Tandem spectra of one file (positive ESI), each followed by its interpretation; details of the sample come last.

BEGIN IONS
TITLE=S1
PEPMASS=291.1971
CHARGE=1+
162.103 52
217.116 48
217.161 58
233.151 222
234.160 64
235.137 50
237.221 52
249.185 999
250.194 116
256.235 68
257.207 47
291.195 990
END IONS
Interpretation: Composition C18H27O3+; not identified further. Confidence 1.00. Eluted at 5.7 min.
Candidates, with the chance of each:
  COC(=O)CC(O)c1cc(C(C)(C)C)c(O)c(C(C)(C)C)c1 as [M+H-H2O]+ 8%
  1-(3,5-ditert-butyl-4-hydroxyphenyl)butane-1,3-dione, CC(=O)CC(=O)c1cc(C(C)(C)C)c(O)c(C(C)(C)C)c1 as [M+H]+ 5%
  other 87%
Peaks:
  217.161 C15H21O+ loss of C3H6O2
  233.151 C15H21O2+ loss of C3H6O
  249.185 C16H25O2+ loss of C2H2O
  291.195 C18H27O3+ precursor

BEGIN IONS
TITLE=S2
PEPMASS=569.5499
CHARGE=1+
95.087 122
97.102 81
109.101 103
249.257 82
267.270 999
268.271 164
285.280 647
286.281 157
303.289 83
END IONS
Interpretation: Composition C36H73O4+; not identified further. Confidence 1.00. Eluted at 8.2 min.
Peaks:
  95.087 C7H11+
  97.102 C7H13+
  109.101 C8H13+
  249.257 C18H33+
  267.270 C18H35O+
  285.280 C18H37O2+
  303.289 C18H39O3+

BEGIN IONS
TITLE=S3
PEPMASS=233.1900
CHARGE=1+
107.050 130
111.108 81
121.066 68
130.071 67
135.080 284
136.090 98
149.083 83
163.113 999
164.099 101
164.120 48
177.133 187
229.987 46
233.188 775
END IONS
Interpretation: Composition C16H25O+; not identified further. Confidence 1.00. Eluted at 6.2 min.
Peaks:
  107.050 C7H7O+ loss of C9H18
  121.066 C8H9O+ loss of C8H16
  135.080 C9H11O+ loss of C7H14
  163.113 C11H15O+ loss of C5H10
  233.188 C16H25O+ precursor

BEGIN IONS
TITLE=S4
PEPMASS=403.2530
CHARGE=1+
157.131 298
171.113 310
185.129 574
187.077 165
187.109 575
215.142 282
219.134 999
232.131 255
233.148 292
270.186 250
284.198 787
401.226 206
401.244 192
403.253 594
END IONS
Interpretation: Ion C18H35N4O6+, likely [M+H]+ of C18H34N4O6; structure open. Confidence 0.92. Eluted at 1.8 min.
Peaks:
  157.131 C8H17N2O+
  171.113 C8H15N2O2+
  185.129 C9H17N2O2+
  187.077 C12H11O2+
  187.109 C8H15N2O3+
  215.142 C15H19O+ loss of C3H16N4O5
  219.134 C9H19N2O4+ loss of C9H16N2O2
  232.131 C9H18N3O4+ loss of C9H17NO2
  233.148 C10H21N2O4+ loss of C8H14N2O2
  284.198 C14H26N3O3+ loss of C4H9NO3
  403.253 C18H35N4O6+ precursor

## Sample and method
Organism: Staphylococcus saprophyticus
Mass spectrometer: maXis
Preparation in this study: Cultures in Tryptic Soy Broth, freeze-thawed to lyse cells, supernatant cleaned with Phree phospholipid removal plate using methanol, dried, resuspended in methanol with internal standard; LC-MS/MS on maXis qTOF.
Setting: healthy human skin isolate
Medium: Tryptic Soy Broth
Material: bacterial culture supernatant extract
Extract: methanol
Title: Staphylococcus healthy skin isolates
Accession: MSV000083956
